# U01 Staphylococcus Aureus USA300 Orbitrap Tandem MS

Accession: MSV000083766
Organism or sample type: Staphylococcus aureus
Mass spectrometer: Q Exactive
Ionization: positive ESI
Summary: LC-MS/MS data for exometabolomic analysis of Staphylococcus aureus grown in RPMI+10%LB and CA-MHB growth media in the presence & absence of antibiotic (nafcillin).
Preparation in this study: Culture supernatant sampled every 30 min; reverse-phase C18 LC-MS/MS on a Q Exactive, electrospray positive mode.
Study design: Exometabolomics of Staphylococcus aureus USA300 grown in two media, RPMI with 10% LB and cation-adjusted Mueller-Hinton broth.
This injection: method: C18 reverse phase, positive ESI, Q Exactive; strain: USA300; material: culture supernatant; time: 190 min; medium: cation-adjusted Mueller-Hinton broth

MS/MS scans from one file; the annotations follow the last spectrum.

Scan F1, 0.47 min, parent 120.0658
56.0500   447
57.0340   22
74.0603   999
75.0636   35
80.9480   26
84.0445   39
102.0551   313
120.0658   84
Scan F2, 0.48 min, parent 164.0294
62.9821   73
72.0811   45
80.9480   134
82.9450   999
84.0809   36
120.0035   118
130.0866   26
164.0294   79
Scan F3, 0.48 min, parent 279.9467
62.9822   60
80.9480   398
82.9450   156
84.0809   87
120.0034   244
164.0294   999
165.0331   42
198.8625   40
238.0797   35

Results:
F1 (120.0658): Likely formula C4H9NO3 ([M+H]+, ion C4H10NO3+). Likely class: Carboxylic acids and derivatives.
Chance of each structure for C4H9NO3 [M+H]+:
- threonine, CC(O)C(N)C(=O)O, p=16%
- not listed, p=84%
Assigned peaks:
- 56.0500 C3H6N+ loss of CH2O2 + H2O
- 74.0603 C3H8NO+ loss of CH2O2
- 102.0551 C4H8NO2+ loss of H2O
- 120.0658 precursor
F2 (164.0294): Not annotated.
F3 (279.9467): No confident match or formula.
